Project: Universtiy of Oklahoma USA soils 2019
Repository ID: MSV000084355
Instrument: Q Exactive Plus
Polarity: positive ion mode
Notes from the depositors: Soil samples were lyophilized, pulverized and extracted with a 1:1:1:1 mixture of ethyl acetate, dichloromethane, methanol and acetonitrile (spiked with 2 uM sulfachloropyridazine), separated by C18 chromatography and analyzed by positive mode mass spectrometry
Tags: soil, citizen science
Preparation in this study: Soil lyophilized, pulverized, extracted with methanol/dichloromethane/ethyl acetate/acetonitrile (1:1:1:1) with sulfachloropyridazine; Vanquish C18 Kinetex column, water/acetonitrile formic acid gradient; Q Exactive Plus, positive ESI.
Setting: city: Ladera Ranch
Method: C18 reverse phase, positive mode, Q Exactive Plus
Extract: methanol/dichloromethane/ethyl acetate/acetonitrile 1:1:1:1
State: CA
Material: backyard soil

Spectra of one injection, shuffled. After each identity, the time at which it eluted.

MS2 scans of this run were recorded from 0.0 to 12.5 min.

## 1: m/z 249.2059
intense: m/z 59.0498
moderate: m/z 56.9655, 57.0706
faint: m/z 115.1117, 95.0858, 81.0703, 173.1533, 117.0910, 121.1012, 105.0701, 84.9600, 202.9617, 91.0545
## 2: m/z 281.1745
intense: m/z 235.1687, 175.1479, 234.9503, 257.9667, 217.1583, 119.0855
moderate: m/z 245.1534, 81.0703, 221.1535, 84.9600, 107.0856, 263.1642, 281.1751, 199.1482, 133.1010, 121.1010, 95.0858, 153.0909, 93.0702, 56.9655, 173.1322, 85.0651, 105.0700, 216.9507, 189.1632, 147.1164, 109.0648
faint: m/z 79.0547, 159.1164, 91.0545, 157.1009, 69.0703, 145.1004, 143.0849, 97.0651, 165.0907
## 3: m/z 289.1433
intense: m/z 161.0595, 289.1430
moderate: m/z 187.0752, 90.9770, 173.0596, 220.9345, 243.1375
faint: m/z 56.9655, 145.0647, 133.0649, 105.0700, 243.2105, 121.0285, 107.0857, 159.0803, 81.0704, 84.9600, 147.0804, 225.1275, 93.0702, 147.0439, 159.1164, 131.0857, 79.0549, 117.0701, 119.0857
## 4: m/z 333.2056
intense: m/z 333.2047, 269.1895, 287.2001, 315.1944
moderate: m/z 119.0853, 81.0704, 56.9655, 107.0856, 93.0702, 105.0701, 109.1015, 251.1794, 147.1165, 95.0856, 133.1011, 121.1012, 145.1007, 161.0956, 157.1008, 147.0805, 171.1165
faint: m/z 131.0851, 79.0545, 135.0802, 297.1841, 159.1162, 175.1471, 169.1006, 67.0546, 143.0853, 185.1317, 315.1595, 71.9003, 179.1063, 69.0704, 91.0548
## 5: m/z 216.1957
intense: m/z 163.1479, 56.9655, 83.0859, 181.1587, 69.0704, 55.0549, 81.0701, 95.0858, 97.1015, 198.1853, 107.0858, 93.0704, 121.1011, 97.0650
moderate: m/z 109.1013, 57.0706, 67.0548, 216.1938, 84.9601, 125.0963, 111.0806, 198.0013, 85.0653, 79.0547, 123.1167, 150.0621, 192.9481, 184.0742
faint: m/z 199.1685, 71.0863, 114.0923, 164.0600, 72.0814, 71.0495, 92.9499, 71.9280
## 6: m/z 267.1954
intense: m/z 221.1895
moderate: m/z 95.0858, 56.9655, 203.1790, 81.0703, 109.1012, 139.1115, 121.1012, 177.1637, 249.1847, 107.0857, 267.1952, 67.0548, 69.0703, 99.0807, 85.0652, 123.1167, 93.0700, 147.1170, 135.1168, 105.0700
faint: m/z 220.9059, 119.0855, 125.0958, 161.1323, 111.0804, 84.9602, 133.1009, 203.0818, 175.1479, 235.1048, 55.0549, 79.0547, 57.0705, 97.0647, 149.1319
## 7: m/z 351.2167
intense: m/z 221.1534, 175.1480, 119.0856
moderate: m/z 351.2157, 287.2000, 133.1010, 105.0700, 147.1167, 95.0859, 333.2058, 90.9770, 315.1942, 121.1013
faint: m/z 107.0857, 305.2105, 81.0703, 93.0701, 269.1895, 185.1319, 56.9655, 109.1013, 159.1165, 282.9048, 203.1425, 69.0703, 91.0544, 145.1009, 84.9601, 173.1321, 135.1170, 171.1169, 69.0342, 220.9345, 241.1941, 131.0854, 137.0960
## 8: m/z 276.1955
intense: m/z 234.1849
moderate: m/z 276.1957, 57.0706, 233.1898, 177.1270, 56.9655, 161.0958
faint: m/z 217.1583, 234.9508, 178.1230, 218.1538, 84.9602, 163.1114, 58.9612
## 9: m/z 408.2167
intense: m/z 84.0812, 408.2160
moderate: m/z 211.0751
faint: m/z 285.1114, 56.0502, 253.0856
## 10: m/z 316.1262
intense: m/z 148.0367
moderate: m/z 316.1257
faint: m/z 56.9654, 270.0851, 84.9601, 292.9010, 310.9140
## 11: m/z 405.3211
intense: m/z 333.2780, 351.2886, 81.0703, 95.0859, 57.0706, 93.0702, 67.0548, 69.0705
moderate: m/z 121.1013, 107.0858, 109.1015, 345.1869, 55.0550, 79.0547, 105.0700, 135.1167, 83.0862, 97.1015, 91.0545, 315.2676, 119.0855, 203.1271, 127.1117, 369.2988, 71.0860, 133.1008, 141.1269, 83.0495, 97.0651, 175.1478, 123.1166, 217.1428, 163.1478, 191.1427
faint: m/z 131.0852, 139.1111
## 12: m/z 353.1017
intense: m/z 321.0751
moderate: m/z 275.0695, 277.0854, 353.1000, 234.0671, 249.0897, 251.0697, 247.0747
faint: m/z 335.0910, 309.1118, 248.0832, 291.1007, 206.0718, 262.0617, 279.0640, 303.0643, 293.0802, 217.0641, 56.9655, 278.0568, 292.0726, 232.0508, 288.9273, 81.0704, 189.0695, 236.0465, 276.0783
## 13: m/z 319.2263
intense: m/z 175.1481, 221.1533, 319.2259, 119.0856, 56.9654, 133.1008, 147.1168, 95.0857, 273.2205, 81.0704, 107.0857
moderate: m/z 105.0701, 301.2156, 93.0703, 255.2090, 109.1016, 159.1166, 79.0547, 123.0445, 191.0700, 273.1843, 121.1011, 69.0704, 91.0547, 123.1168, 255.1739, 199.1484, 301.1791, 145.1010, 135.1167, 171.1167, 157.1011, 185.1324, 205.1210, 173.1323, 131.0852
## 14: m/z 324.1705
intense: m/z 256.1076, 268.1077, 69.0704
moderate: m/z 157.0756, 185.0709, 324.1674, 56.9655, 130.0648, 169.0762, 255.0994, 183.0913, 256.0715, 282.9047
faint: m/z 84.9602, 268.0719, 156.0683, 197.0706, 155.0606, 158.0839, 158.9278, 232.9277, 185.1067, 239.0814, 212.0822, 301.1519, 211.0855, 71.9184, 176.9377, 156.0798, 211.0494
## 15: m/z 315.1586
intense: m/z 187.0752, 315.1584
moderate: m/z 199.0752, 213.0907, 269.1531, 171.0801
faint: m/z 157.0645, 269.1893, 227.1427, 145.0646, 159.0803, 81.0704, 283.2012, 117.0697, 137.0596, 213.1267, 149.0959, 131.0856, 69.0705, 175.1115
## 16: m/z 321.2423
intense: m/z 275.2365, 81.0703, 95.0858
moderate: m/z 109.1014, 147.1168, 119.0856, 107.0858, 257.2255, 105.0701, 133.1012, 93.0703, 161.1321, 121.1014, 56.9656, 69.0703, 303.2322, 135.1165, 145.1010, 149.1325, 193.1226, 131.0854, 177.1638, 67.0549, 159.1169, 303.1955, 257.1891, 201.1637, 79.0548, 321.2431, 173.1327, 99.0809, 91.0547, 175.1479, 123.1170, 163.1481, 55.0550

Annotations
1 (249.2059): C13H29O4+; most likely C13H28O4 as [M+H]+. No structure assigned. Likely class: Organooxygen compounds. RT 4.8 min.
Candidates for C13H28O4 [M+H]+, with the chance of each: 2-[2-(2-butoxypropoxy)propoxy]propan-1-ol, CCCCOC(C)COC(C)COC(C)CO 6% | 3-[3-(3-butoxypropoxy)propoxy]propan-1-ol, CCCCOCCCOCCCOCCCO 6% | not listed 88%
Fragment ions: 57.0706 = C4H9+ | 59.0498 = C3H7O+ | 81.0703 = C6H9+ | 95.0858 = C7H11+ | 115.1117 = C7H15O+
2 (281.1745): C16H25O4+; most likely C16H24O4 as [M+H]+. No structure assigned. Confidence 0.91. RT 4.6 min.
Candidates for C16H24O4 [M+H]+, with the chance of each: CC1CCCC=CC2CC(O)CC2C(O)C=CC(=O)O1 23% | CC12CCC3C(C)(C(=O)O)CCCC3(C)C1CC(=O)O2 3% | not listed 74%
Fragment ions: 69.0703 = C5H9+ | 79.0547 = C6H7+ | 81.0703 = C6H9+ | 85.0651 = C5H9O+ | 91.0545 = C7H7+ | 93.0702 = C7H9+ | 95.0858 = C7H11+ | 97.0651 = C6H9O+ | 105.0700 = C8H9+ | 107.0856 = C8H11+ | 109.0648 = C7H9O+ | 119.0855 = C9H11+ | 121.1010 = C9H13+ | 133.1010 = C10H13+ | 143.0849 = C11H11+ | 145.1004 = C11H13+ | 147.1164 = C11H15+ | 153.0909 = C9H13O2+ | 159.1164 = C12H15+ | 165.0907 = C10H13O2+ | 173.1322 = C13H17+ | 175.1479 = C13H19+ | 189.1632 = C14H21+ (loss of C2H4O4) | 199.1482 = C15H19+ (loss of CH6O4) | 217.1583 = C15H21O+ (loss of CH2O2 + H2O) | 221.1535 = C14H21O2+ (loss of C2H4O2) | 235.1687 = C15H23O2+ (loss of CH2O2) | 245.1534 = C16H21O2+ (loss of 2 H2O) | 263.1642 = C16H23O3+ (loss of H2O) | 281.1751 = C16H25O4+ (precursor)
3 (289.1433): Composition C17H21O4+; not identified further. Likely class: Prenol lipids. RT 4.5 min.
Fragment ions: 105.0700 = C8H9+ | 107.0857 = C8H11+ | 121.0285 = C7H5O2+ | 133.0649 = C9H9O+ | 145.0647 = C10H9O+ | 161.0595 = C10H9O2+ | 173.0596 = C11H9O2+ | 187.0752 = C12H11O2+ | 243.1375 = C16H19O2+ (loss of CH2O2) | 289.1430 = C17H21O4+ (precursor)
4 (333.2056): C20H29O4+; most likely C20H28O4 as [M+H]+. No structure assigned. RT 4.7 min.
Fragment ions: 67.0546 = C5H7+ | 69.0704 = C5H9+ | 79.0545 = C6H7+ | 81.0704 = C6H9+ | 91.0548 = C7H7+ | 93.0702 = C7H9+ | 95.0856 = C7H11+ | 105.0701 = C8H9+ | 107.0856 = C8H11+ | 109.1015 = C8H13+ | 119.0853 = C9H11+ | 121.1012 = C9H13+ | 131.0851 = C10H11+ | 133.1011 = C10H13+ | 135.0802 = C9H11O+ | 143.0853 = C11H11+ | 145.1007 = C11H13+ | 147.0805 = C10H11O+ | 147.1165 = C11H15+ | 157.1008 = C12H13+ | 159.1162 = C12H15+ | 161.0956 = C11H13O+ | 169.1006 = C13H13+ | 171.1165 = C13H15+ | 179.1063 = C11H15O2+ | 185.1317 = C14H17+ | 251.1794 = C19H23+ (loss of CH6O4) | 269.1895 = C19H25O+ (loss of CH2O2 + H2O) | 287.2001 = C19H27O2+ (loss of CH2O2) | 297.1841 = C20H25O2+ (loss of 2 H2O) | 333.2047 = C20H29O4+ (precursor)
5 (216.1957): Composition C12H26NO2+; not identified further. RT 4.2 min.
Candidates for C12H25NO2 [M+H]+, with the chance of each: 12-hydroxydodecanamide, NC(=O)CCCCCCCCCCCO 15% | 3-hydroxydodecanamide, CCCCCCCCCC(O)CC(N)=O 7% | not listed 78%
Fragment ions: 55.0549 = C4H7+ | 57.0706 = C4H9+ | 67.0548 = C5H7+ | 69.0704 = C5H9+ | 71.0495 = C4H7O+ | 71.0863 = C5H11+ | 72.0814 = C4H10N+ | 79.0547 = C6H7+ | 81.0701 = C6H9+ | 83.0859 = C6H11+ | 85.0653 = C5H9O+ | 93.0704 = C7H9+ | 95.0858 = C7H11+ | 97.0650 = C6H9O+ | 97.1015 = C7H13+ | 107.0858 = C8H11+ | 109.1013 = C8H13+ | 111.0806 = C7H11O+ | 114.0923 = C6H12NO+ | 121.1011 = C9H13+ (loss of C3H13NO2) | 123.1167 = C9H15+ (loss of C3H11NO2) | 163.1479 = C12H19+ (loss of 2 H2O + NH3) | 181.1587 = C12H21O+ (loss of H2O + NH3) | 198.1853 = C12H24NO+ (loss of H2O) | 199.1685 = C12H23O2+ (loss of NH3) | 216.1938 = C12H26NO2+ (precursor)
6 (267.1954): C16H27O3+; most likely C16H26O3 as [M+H]+. No structure assigned. RT 4.9 min.
Candidates for C16H26O3 [M+H]+, with the chance of each: CC1(OC=O)CCCC2(C)C1CCC1(C)OCCC12 36% | CC12CCC3C(C)(C(=O)O)CCCC3(C)C1CCO2 (in silico) 5% | CC1(C)CCCC2(C)C1CCC(C)(OC=O)C2C=O 4% | not listed 55%
Fragment ions: 55.0549 = C4H7+ | 67.0548 = C5H7+ | 69.0703 = C5H9+ | 81.0703 = C6H9+ | 85.0652 = C5H9O+ | 93.0700 = C7H9+ | 95.0858 = C7H11+ | 99.0807 = C6H11O+ | 105.0700 = C8H9+ | 107.0857 = C8H11+ | 109.1012 = C8H13+ | 111.0804 = C7H11O+ | 119.0855 = C9H11+ | 121.1012 = C9H13+ | 123.1167 = C9H15+ | 125.0958 = C8H13O+ | 133.1009 = C10H13+ | 135.1168 = C10H15+ | 139.1115 = C9H15O+ | 147.1170 = C11H15+ | 161.1323 = C12H17+ | 175.1479 = C13H19+ (loss of C3H8O3) | 177.1637 = C13H21+ (loss of C3H6O3) | 203.1790 = C15H23+ (loss of CH2O2 + H2O) | 221.1895 = C15H25O+ (loss of CH2O2) | 249.1847 = C16H25O2+ (loss of H2O) | 267.1952 = C16H27O3+ (precursor)
7 (351.2167): Composition C20H31O5+; not identified further. RT 4.9 min.
Fragment ions: 81.0703 = C6H9+ | 93.0701 = C7H9+ | 95.0859 = C7H11+ | 105.0700 = C8H9+ | 107.0857 = C8H11+ | 109.1013 = C8H13+ | 119.0856 = C9H11+ | 121.1013 = C9H13+ | 133.1010 = C10H13+ | 147.1167 = C11H15+ | 159.1165 = C12H15+ | 175.1480 = C13H19+ | 185.1319 = C14H17+ | 203.1425 = C14H19O+ | 221.1534 = C14H21O2+ | 269.1895 = C19H25O+ (loss of CH6O4) | 287.2000 = C19H27O2+ (loss of CH2O2 + H2O) | 305.2105 = C19H29O3+ (loss of CH2O2) | 333.2058 = C20H29O4+ (loss of H2O) | 351.2157 = C20H31O5+ (precursor)
8 (276.1955): Composition C17H26NO2+; not identified further. Confidence 0.93. RT 4.8 min.
Candidates for C17H25NO2 [M+H]+, with the chance of each: CC(C)(C)c1cc(C2CC(=O)N2)cc(C(C)(C)C)c1O (in silico) 10% | 3-(3,5-ditert-butyl-2-hydroxyphenyl)prop-2-enamide, CC(C)(C)c1cc(C=CC(N)=O)c(O)c(C(C)(C)C)c1 3% | not listed 87%
Fragment ions: 57.0706 = C4H9+ | 161.0958 = C11H13O+ | 177.1270 = C12H17O+ (loss of C5H9NO) | 178.1230 = C11H16NO+ (loss of C6H10O) | 217.1583 = C15H21O+ (loss of C2H5NO) | 233.1898 = C16H25O+ (loss of HNCO) | 234.1849 = C15H24NO+ (loss of C2H2O) | 276.1957 = C17H26NO2+ (precursor)
9 (408.2167): Ion formula probably C25H30NO4+. Confidence 0.85. RT 4.1 min.
Fragment ions: 84.0812 = C5H10N+ | 211.0751 = C14H11O2+ | 285.1114 = C17H17O4+ | 408.2160 = C25H30NO4+ (precursor)
10 (316.1262): Composition C14H19N3NaO4+; not identified further. This ion alone may not settle the call. Confidence 0.92. RT 4.4 min.
Fragment ions: 148.0367 = C6H7NNaO2+ | 270.0851 = C12H13N3NaO3+ (loss of C2H6O) | 316.1257 = C14H19N3NaO4+ (precursor)
11 (405.3211): C22H45O6+; most likely C22H44O6 as [M+H]+. No structure assigned. Likely class: Fatty Acyls. RT 5.1 min.
Candidates for C22H44O6 [M+H]+, with the chance of each: CCCCCCCC(O)C(O)CCC(O)C(O)CCCCCCCCC(=O)O (in silico) 7% | 3,5,10,14,15-pentahydroxy-12,16-dimethylicosan-2-one, CCCCC(C)C(O)C(O)CC(C)CC(O)CCCCC(O)CC(O)C(C)=O 7% | 9,10,12,13-tetrahydroxydocosanoic acid, CCCCCCCCCC(O)C(O)CC(O)C(O)CCCCCCCC(=O)O 7% | not listed 79%
Fragment ions: 55.0550 = C4H7+ | 57.0706 = C4H9+ | 67.0548 = C5H7+ | 69.0705 = C5H9+ | 71.0860 = C5H11+ | 79.0547 = C6H7+ | 81.0703 = C6H9+ | 83.0495 = C5H7O+ | 83.0862 = C6H11+ | 91.0545 = C7H7+ | 93.0702 = C7H9+ | 95.0859 = C7H11+ | 97.0651 = C6H9O+ | 97.1015 = C7H13+ | 105.0700 = C8H9+ | 107.0858 = C8H11+ | 109.1015 = C8H13+ | 119.0855 = C9H11+ | 121.1013 = C9H13+ | 123.1166 = C9H15+ | 127.1117 = C8H15O+ | 131.0852 = C10H11+ | 133.1008 = C10H13+ | 135.1167 = C10H15+ | 139.1111 = C9H15O+ | 141.1269 = C9H17O+ | 163.1478 = C12H19+ | 175.1478 = C13H19+ | 191.1427 = C13H19O+ | 203.1271 = C10H19O4+ | 217.1428 = C11H21O4+ | 315.2676 = C22H35O+ (loss of H10O5) | 333.2780 = C22H37O2+ (loss of H8O4) | 351.2886 = C22H39O3+ (loss of 3 H2O) | 369.2988 = C22H41O4+ (loss of 2 H2O)
12 (353.1017): C20H17O6+; most likely C20H16O6 as [M+H]+. No structure assigned. Confidence 0.94. RT 4.5 min.
Fragment ions: 247.0747 = C17H11O2+ | 251.0697 = C16H11O3+ | 275.0695 = C18H11O3+ (loss of C2H6O3) | 277.0854 = C18H13O3+ (loss of C2H4O3) | 291.1007 = C19H15O3+ (loss of CH2O3) | 303.0643 = C19H11O4+ (loss of CH6O2) | 309.1118 = C19H17O4+ (loss of CO2) | 321.0751 = C19H13O5+ (loss of CH4O) | 335.0910 = C20H15O5+ (loss of H2O) | 353.1000 = C20H17O6+ (precursor)
13 (319.2263): Composition C20H31O3+; not identified further. RT 5.0 min.
Fragment ions: 69.0704 = C5H9+ | 79.0547 = C6H7+ | 81.0704 = C6H9+ | 91.0547 = C7H7+ | 93.0703 = C7H9+ | 95.0857 = C7H11+ | 105.0701 = C8H9+ | 107.0857 = C8H11+ | 109.1016 = C8H13+ | 119.0856 = C9H11+ | 121.1011 = C9H13+ | 123.0445 = C7H7O2+ | 123.1168 = C9H15+ | 131.0852 = C10H11+ | 133.1008 = C10H13+ | 135.1167 = C10H15+ | 145.1010 = C11H13+ | 147.1168 = C11H15+ | 157.1011 = C12H13+ | 159.1166 = C12H15+ | 171.1167 = C13H15+ | 173.1323 = C13H17+ | 175.1481 = C13H19+ | 185.1324 = C14H17+ | 191.0700 = C11H11O3+ | 199.1484 = C15H19+ | 221.1533 = C14H21O2+ (loss of C6H10O) | 255.1739 = C18H23O+ (loss of C2H8O2) | 273.1843 = C18H25O2+ (loss of C2H6O) | 273.2205 = C19H29O+ (loss of CH2O2) | 301.2156 = C20H29O2+ (loss of H2O) | 319.2259 = C20H31O3+ (precursor)
14 (324.1705): [M+H]+ of C19H21N3O2. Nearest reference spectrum neoechinulin A, C=CC(C)(C)c1[nH]c2ccccc2c1C=C1NC(=O)C(C)NC1=O; the fit is partial, so an isomer is as likely. Alternative with the same formula: C=CC(C)(C)c1[nH]c2ccccc2c1Cc1[nH]c(=O)c(C)nc1O. Compound class: Carboxylic acids and derivatives. RT 4.5 min.
Fragment ions: 69.0704 = C5H9+ | 130.0648 = C9H8N+ | 157.0756 = C10H9N2+ | 169.0762 = C11H9N2+ | 183.0913 = C12H11N2+ | 185.0709 = C11H9N2O+ | 185.1067 = C12H13N2+ | 197.0706 = C12H9N2O+ | 239.0814 = C14H11N2O2+ (loss of C5H11N) | 256.1076 = C14H14N3O2+ (loss of C5H8) | 268.1077 = C15H14N3O2+ (loss of C4H8) | 324.1674 = C19H22N3O2+ (precursor)
15 (315.1586): Composition C19H23O4+; not identified further. Likely class: Prenol lipids. RT 4.9 min.
Fragment ions: 145.0646 = C10H9O+ | 157.0645 = C11H9O+ | 171.0801 = C12H11O+ | 187.0752 = C12H11O2+ | 199.0752 = C13H11O2+ | 213.0907 = C14H13O2+ | 227.1427 = C16H19O+ (loss of C3H4O3) | 269.1531 = C18H21O2+ (loss of CH2O2) | 315.1584 = C19H23O4+ (precursor)
16 (321.2423): Composition C20H33O3+; not identified further. RT 4.9 min.
Fragment ions: 55.0550 = C4H7+ | 67.0549 = C5H7+ | 69.0703 = C5H9+ | 79.0548 = C6H7+ | 81.0703 = C6H9+ | 91.0547 = C7H7+ | 93.0703 = C7H9+ | 95.0858 = C7H11+ | 99.0809 = C6H11O+ | 105.0701 = C8H9+ | 107.0858 = C8H11+ | 109.1014 = C8H13+ | 119.0856 = C9H11+ | 121.1014 = C9H13+ | 123.1170 = C9H15+ | 131.0854 = C10H11+ | 133.1012 = C10H13+ | 135.1165 = C10H15+ | 145.1010 = C11H13+ | 147.1168 = C11H15+ | 149.1325 = C11H17+ | 159.1169 = C12H15+ | 161.1321 = C12H17+ | 163.1481 = C12H19+ | 173.1327 = C13H17+ | 175.1479 = C13H19+ | 177.1638 = C13H21+ | 193.1226 = C12H17O2+ | 201.1637 = C15H21+ | 275.2365 = C19H31O+ (loss of CH2O2) | 303.2322 = C20H31O2+ (loss of H2O) | 321.2431 = C20H33O3+ (precursor)
